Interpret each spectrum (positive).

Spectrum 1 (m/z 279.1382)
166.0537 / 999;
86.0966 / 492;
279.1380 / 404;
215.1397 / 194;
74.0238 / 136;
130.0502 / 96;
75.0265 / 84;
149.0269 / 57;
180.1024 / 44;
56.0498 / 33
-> The ion is C11H23N2O4S+. Class: Carboxylic acids and derivatives. (p = 0.98). Observed at 8.2 min. Collision energy 30.
Fragment ions: 74.0238 C2H4NO2+ | 75.0265 C3H7S+ | 86.0966 C5H12N+ loss of C6H11NO4S | 130.0502 C5H8NO3+ loss of C6H15NOS | 149.0269 C5H9O3S+ loss of C6H14N2O | 166.0537 C5H12NO3S+ loss of C6H11NO | 180.1024 C10H14NO2+ loss of CH9NO2S | 215.1397 C10H19N2O3+ loss of CH4OS | 279.1380 precursor

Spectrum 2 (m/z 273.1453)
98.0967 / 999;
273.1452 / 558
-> The ion is C12H21N2O5+. This ion alone may not settle the call. (p = 0.96). Observed at 8.2 min. Collision energy 30.
Fragment ions: 98.0967 C6H12N+ loss of C6H9NO5 | 273.1452 precursor

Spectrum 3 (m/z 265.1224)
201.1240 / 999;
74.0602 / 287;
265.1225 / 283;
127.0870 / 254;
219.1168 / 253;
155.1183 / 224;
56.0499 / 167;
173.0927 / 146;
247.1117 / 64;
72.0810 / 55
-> C10H21N2O4S+; most likely C10H20N2O4S as [M+H]+. No structure assigned. Class: Carboxylic acids and derivatives. (p = 0.99). Observed at 8.1 min. Collision energy 30.
Fragment ions: 56.0499 C3H6N+ | 72.0810 C4H10N+ loss of C6H11NO4S | 74.0602 C3H8NO+ loss of C7H13NO3S | 127.0870 C6H11N2O+ loss of C4H10O3S | 155.1183 C8H15N2O+ loss of C2H6O3S | 173.0927 C7H13N2O3+ loss of C3H8OS | 201.1240 C9H17N2O3+ loss of CH4OS | 219.1168 C9H19N2O2S+ loss of CH2O2 | 247.1117 C10H19N2O3S+ loss of H2O | 265.1225 precursor
Possible structures for C10H20N2O4S [M+H]+ (probability): 0.19 CC(C)C(NC(=O)C(N)CCS(C)=O)C(=O)O (in silico) | 0.81 something else

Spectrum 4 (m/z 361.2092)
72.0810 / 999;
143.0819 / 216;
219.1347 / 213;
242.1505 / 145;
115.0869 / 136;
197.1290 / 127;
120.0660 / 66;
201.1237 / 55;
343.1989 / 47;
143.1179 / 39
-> C15H29N4O6+; most likely C15H28N4O6 as [M+H]+. No structure assigned. (p = 0.99). Observed at 8.2 min. Collision energy 30.
Fragment ions: 72.0810 C4H10N+ | 115.0869 C5H11N2O+ | 120.0660 C4H10NO3+ | 143.0819 C6H11N2O2+ | 197.1290 C10H17N2O2+ loss of C5H12N2O4 | 201.1237 C9H17N2O3+ loss of C6H12N2O3 | 219.1347 C9H19N2O4+ loss of C6H10N2O2 | 242.1505 C11H20N3O3+ loss of C4H9NO3 | 343.1989 C15H27N4O5+ loss of H2O
Possible structures for C15H28N4O6 [M+H]+ (probability): 0.14 CC(N)C(=O)NC(C)C(=O)NC(C(=O)NC(C(=O)O)C(C)O)C(C)C (in silico) | 0.86 something else

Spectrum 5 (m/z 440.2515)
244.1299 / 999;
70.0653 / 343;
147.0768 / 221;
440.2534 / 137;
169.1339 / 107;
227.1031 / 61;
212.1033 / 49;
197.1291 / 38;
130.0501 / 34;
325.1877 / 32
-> C20H34N5O6+; most likely C20H33N5O6 as [M+H]+. No structure assigned. Class: Polypeptides. (p = 0.99). Observed at 8.2 min. Collision energy 30.
Fragment ions: 70.0653 C4H8N+ | 147.0768 C5H11N2O3+ | 169.1339 C9H17N2O+ | 212.1033 C9H14N3O3+ | 227.1031 C10H15N2O4+ | 244.1299 C10H18N3O4+ loss of C10H16N2O2 | 440.2534 precursor
Possible structures for C20H33N5O6 [M+H]+ (probability): 0.22 CC(C)C(NC(=O)C1CCCN1)C(=O)N1CCCC1C(=O)NC(CCC(N)=O)C(=O)O (in silico) | 0.78 something else

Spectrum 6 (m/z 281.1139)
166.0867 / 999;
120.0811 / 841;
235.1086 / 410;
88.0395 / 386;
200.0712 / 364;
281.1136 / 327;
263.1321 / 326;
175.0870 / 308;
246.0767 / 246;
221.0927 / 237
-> [M+H]+, C13H16N2O5, NC(CC(=O)O)C(=O)NC(Cc1ccccc1)C(=O)O, Asp-Phe [level 2]. Observed at 8.3 min. Collision energy 30.
Fragment ions: 88.0395 C3H6NO2+ loss of C10H11NO3 | 120.0811 C8H10N+ phenylalanine immonium | 166.0867 C9H12NO2+ (*NC(Cc1ccccc1)C(=O)O) | 175.0870 C10H11N2O+ loss of C3H6O4 | 200.0712 C12H10NO2+ loss of CH7NO3 | 221.0927 C11H13N2O3+ (*C(N)C(=O)NC(Cc1ccccc1)C(=O)O) | 235.1086 C12H15N2O3+ loss of CH2O2 | 246.0767 C13H12NO4+ loss of H2O + NH3 | 281.1136 precursor

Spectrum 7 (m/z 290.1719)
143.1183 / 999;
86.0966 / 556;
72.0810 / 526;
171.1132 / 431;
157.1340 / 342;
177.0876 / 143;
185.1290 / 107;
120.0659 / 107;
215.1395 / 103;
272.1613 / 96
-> C12H24N3O5+; most likely C12H23N3O5 as [M+H]+. No structure assigned. (p = 1.00). Observed at 8.2 min. Collision energy 30.
Fragment ions: 72.0810 C4H10N+ | 86.0966 C5H12N+ | 120.0659 C4H10NO3+ loss of C8H14N2O2 | 143.1183 C7H15N2O+ loss of C5H9NO4 | 157.1340 C8H17N2O+ loss of C4H7NO4 | 171.1132 C8H15N2O2+ loss of C4H9NO3 | 177.0876 C6H13N2O4+ loss of C6H11NO | 185.1290 C9H17N2O2+ loss of C3H7NO3 | 215.1395 C10H19N2O3+ loss of C2H5NO2 | 272.1613 C12H22N3O4+ loss of H2O

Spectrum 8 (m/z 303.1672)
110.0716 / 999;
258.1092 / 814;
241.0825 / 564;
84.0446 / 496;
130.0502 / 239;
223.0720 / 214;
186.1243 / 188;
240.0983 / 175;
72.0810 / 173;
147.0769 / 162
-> C12H23N4O5+; most likely C12H22N4O5 as [M+H]+. No structure assigned. (p = 0.98). Observed at 8.1 min. Collision energy 30.
Fragment ions: 72.0810 C4H10N+ | 84.0446 C4H6NO+ | 110.0716 C5H8N3+ loss of C7H15NO5 | 130.0502 C5H8NO3+ loss of C7H15N3O2 | 147.0769 C5H11N2O3+ loss of C7H12N2O2 | 186.1243 C8H16N3O2+ loss of C4H7NO3 | 240.0983 C10H14N3O4+ loss of C2H9NO | 258.1092 C10H16N3O5+ loss of C2H7N

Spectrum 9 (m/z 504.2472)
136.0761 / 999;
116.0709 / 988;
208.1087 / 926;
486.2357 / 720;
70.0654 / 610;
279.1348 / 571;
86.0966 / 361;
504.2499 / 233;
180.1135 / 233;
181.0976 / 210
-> C24H34N5O7+; most likely C24H33N5O7 as [M+H]+. No structure assigned. Class: Polypeptides. (p = 0.99). Observed at 8.1 min. Collision energy 30.
Fragment ions: 70.0654 C4H8N+ | 86.0966 C5H12N+ | 116.0709 C5H10NO2+ | 136.0761 C8H10NO+ | 180.1135 C9H14N3O+ | 181.0976 C9H13N2O2+ | 208.1087 C10H14N3O2+ | 279.1348 C14H19N2O4+ | 486.2357 C24H32N5O6+ loss of H2O | 504.2499 precursor
Possible structures for C24H33N5O7 [M+H]+ (probability): 0.21 NC(=O)CCC(N)C(=O)N1CCCC1C(=O)NC(Cc1ccc(O)cc1)C(=O)N1CCCC1C(=O)O (in silico) | 0.79 something else

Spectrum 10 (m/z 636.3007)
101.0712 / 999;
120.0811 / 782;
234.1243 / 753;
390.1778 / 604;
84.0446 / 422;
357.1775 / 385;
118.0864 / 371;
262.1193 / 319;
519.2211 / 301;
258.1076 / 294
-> C28H42N7O10+; most likely C28H41N7O10 as [M+H]+. No structure assigned. Class: Carboxylic acids and derivatives. (p = 1.00). Observed at 8.3 min. Collision energy 30.
Fragment ions: 84.0446 C4H6NO+ | 101.0712 C4H9N2O+ | 118.0864 C5H12NO2+ | 120.0811 C8H10N+ | 234.1243 C12H16N3O2+ | 258.1076 C8H14N6O4+• | 262.1193 C13H16N3O3+ | 519.2211 C23H31N6O8+ loss of C5H11NO2
Possible structures for C28H41N7O10 [M+H]+ (probability): 0.22 CC(C)C(NC(=O)C(CCC(=O)O)NC(=O)C(CCC(N)=O)NC(=O)C(Cc1ccccc1)NC(=O)C(N)CC(N)=O)C(=O)O (in silico) | 0.78 something else

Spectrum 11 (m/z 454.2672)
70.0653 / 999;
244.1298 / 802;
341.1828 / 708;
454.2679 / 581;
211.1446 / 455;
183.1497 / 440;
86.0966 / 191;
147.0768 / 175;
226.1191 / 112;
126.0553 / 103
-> C21H36N5O6+; most likely C21H35N5O6 as [M+H]+. No structure assigned. Class: Polypeptides. (p = 0.99). Observed at 8.2 min. Collision energy 30.
Fragment ions: 70.0653 C4H8N+ | 86.0966 C5H12N+ | 126.0553 C6H8NO2+ | 147.0768 C5H11N2O3+ | 183.1497 C10H19N2O+ | 211.1446 C11H19N2O2+ | 226.1191 C10H16N3O3+ | 244.1298 C10H18N3O4+ | 341.1828 C15H25N4O5+ loss of C6H11NO | 454.2679 precursor
Possible structures for C21H35N5O6 [M+H]+ (probability): 0.12 CC(C)CC(N)C(=O)N1CCCC1C(=O)N1CCCC1C(=O)NC(CCC(N)=O)C(=O)O (in silico) | 0.05 CCC(C)C(N)C(=O)N1CCCC1C(=O)N1CCCC1C(=O)NC(CCC(N)=O)C(=O)O (in silico) | 0.83 something else

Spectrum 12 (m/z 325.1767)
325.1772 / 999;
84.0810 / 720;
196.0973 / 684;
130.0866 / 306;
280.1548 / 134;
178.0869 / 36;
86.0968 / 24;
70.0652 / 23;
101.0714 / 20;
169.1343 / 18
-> The ion is C16H25N2O5+. Class: Carboxylic acids and derivatives. (p = 0.99). Observed at 8.2 min. Collision energy 30.
Fragment ions: 84.0810 C5H10N+ | 130.0866 C6H12NO2+ loss of C10H13NO3 | 178.0869 C10H12NO2+ loss of C6H13NO3 | 196.0973 C10H14NO3+ loss of C6H11NO2 | 280.1548 C15H22NO4+ loss of CH3NO | 325.1772 precursor

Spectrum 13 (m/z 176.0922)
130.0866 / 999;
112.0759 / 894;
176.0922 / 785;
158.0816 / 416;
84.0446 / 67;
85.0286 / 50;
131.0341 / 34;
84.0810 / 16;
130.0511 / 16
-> [M+H]+ of C7H13NO4; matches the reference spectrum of CCNC(CCC(=O)O)C(=O)O. A positional isomer or stereoisomer could give the same spectrum. Observed at 8.2 min. Collision energy 30.
Fragment ions: 84.0446 C4H6NO+ loss of C3H8O3 | 84.0810 C5H10N+ loss of C2H4O4 | 85.0286 C4H5O2+ loss of C3H9NO2 | 112.0759 C6H10NO+ loss of CH2O2 + H2O | 130.0511 C5H8NO3+ loss of C2H6O | 130.0866 C6H12NO2+ loss of CH2O2 | 131.0341 C5H7O4+ loss of C2H7N | 158.0816 C7H12NO3+ loss of H2O | 176.0922 precursor

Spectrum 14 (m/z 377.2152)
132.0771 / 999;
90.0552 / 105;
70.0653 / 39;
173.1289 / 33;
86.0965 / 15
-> Formula only (level 4): C14H28N6O6, [M+H]+. Observed at 8.2 min. Collision energy 30.
Fragment ions: 90.0552 C3H8NO2+ | 132.0771 C4H10N3O2+

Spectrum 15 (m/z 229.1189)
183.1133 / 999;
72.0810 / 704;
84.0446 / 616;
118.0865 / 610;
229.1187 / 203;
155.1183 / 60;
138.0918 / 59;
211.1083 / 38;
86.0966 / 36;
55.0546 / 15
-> The ion is C10H17N2O4+. Class: Carboxylic acids and derivatives. (p = 1.00). Observed at 8.3 min. Collision energy 30.
Fragment ions: 72.0810 C4H10N+ loss of C6H7NO4 | 84.0446 C4H6NO+ loss of C6H11NO3 | 118.0865 C5H12NO2+ loss of C5H5NO2 | 138.0918 C8H12NO+ loss of C2H5NO3 | 155.1183 C8H15N2O+ loss of C2H2O3 | 183.1133 C9H15N2O2+ loss of CH2O2 | 229.1187 precursor

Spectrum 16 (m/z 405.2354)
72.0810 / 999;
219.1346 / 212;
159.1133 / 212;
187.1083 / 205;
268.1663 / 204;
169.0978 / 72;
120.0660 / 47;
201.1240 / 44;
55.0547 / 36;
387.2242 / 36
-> C17H33N4O7+; most likely C17H32N4O7 as [M+H]+. No structure assigned. Class: Polypeptides. (p = 0.99). Observed at 8.2 min. Collision energy 30.
Fragment ions: 72.0810 C4H10N+ | 120.0660 C4H10NO3+ | 159.1133 C7H15N2O2+ | 169.0978 C8H13N2O2+ | 187.1083 C8H15N2O3+ | 201.1240 C9H17N2O3+ | 219.1346 C9H19N2O4+ loss of C8H14N2O3 | 268.1663 C13H22N3O3+ loss of C4H11NO4
Possible structures for C17H32N4O7 [M+H]+ (probability): 0.14 CC(C)C(N)C(=O)NC(CO)C(=O)NC(C(=O)NC(C(=O)O)C(C)O)C(C)C (in silico) | 0.86 something else

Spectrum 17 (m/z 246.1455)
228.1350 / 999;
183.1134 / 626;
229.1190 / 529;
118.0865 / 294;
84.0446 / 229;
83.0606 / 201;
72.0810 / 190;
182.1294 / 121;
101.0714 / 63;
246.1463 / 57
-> C10H20N3O4+; most likely C10H19N3O4 as [M+H]+. No structure assigned. Class: Carboxylic acids and derivatives. (p = 0.99). Observed at 8.2 min. Collision energy 30.
Fragment ions: 72.0810 C4H10N+ loss of C6H10N2O4 | 83.0606 C4H7N2+ loss of C6H13NO4 | 84.0446 C4H6NO+ loss of C6H14N2O3 | 101.0714 C4H9N2O+ loss of C6H11NO3 | 118.0865 C5H12NO2+ loss of C5H8N2O2 | 182.1294 C9H16N3O+ loss of CH2O2 + H2O | 183.1134 C9H15N2O2+ loss of CH5NO2 | 228.1350 C10H18N3O3+ loss of H2O | 229.1190 C10H17N2O4+ loss of NH3 | 246.1463 precursor
Possible structures for C10H19N3O4 [M+H]+ (probability): 0.45 Glutaminyl-Valine, CC(C)C(NC(=O)C(N)CCC(N)=O)C(=O)O | 0.55 something else

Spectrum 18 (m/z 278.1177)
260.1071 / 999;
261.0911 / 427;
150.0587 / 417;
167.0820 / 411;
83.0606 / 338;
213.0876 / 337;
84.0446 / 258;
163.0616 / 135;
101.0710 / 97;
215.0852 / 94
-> C10H20N3O4S+; most likely C10H19N3O4S as [M+H]+. No structure assigned. Class: Carboxylic acids and derivatives. (p = 0.99). Observed at 8.2 min. Collision energy 30.
Fragment ions: 83.0606 C4H7N2+ loss of C6H13NO4S | 84.0446 C4H6NO+ loss of C6H14N2O3S | 101.0710 C4H9N2O+ loss of C6H11NO3S | 150.0587 C5H12NO2S+ loss of C5H8N2O2 | 167.0820 C8H11N2O2+ loss of C2H9NO2S | 213.0876 C9H13N2O4+ loss of CH7NS | 215.0852 C9H15N2O2S+ loss of CH5NO2 | 260.1071 C10H18N3O3S+ loss of H2O | 261.0911 C10H17N2O4S+ loss of NH3
Possible structures for C10H19N3O4S [M+H]+ (probability): 0.45 Gln-Met, CSCCC(NC(=O)C(N)CCC(N)=O)C(=O)O | 0.55 something else

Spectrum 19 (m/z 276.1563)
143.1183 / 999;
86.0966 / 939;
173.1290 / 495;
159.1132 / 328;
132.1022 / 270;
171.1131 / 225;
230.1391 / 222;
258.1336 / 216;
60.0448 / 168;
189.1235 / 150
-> C11H22N3O5+; most likely C11H21N3O5 as [M+H]+. No structure assigned. Class: Polypeptides. (p = 0.98). Observed at 8.1 min. Collision energy 30.
Fragment ions: 60.0448 C2H6NO+ | 86.0966 C5H12N+ loss of C6H10N2O5 | 132.1022 C6H14NO2+ loss of C5H8N2O3 | 143.1183 C7H15N2O+ loss of C4H7NO4 | 159.1132 C7H15N2O2+ loss of C4H7NO3 | 171.1131 C8H15N2O2+ loss of C3H7NO3 | 173.1290 C8H17N2O2+ loss of C3H5NO3 | 189.1235 C8H17N2O3+ loss of C3H5NO2
Possible structures for C11H21N3O5 [M+H]+ (probability): 0.30 Gly-Leu-Ser, CC(C)CC(NC(=O)CN)C(=O)NC(CO)C(=O)O | 0.04 Leu-Gly-Ser, CC(C)CC(N)C(=O)NCC(=O)NC(CO)C(=O)O | 0.03 Gly-Ser-Leu, CC(C)CC(NC(=O)C(CO)NC(=O)CN)C(=O)O | 0.03 Ser-Gly-Leu, CC(C)CC(NC(=O)CNC(=O)C(N)CO)C(=O)O | 0.60 something else

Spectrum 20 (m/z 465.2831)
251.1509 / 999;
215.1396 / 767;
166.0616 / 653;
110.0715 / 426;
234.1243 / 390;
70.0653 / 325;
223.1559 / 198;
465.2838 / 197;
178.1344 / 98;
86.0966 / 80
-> C22H37N6O5+; most likely C22H36N6O5 as [M+H]+. No structure assigned. Class: Polypeptides. (p = 1.00). Observed at 8.2 min. Collision energy 30.
Fragment ions: 70.0653 C4H8N+ | 86.0966 C5H12N+ | 110.0715 C5H8N3+ | 166.0616 C7H8N3O2+ | 178.1344 C10H16N3+ | 215.1396 C10H19N2O3+ | 223.1559 C11H19N4O+ | 234.1243 C12H16N3O2+ | 251.1509 C12H19N4O2+ | 465.2838 precursor
Possible structures for C22H36N6O5 [M+H]+ (probability): 0.12 CC(C)CC(N)C(=O)NC(Cc1cnc[nH]1)C(=O)N1CCCC1C(=O)NC(C(=O)O)C(C)C (in silico) | 0.05 CCC(C)C(N)C(=O)NC(Cc1cnc[nH]1)C(=O)N1CCCC1C(=O)NC(C(=O)O)C(C)C (in silico) | 0.83 something else

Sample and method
Species: Homo sapiens
Instrument: Thermo Q Exactive Plus Orbitrap
Run details: method: HILIC, positive mode; material: jejunum lumen supernatant; time: time point 11; factor: Time point 11
Dataset: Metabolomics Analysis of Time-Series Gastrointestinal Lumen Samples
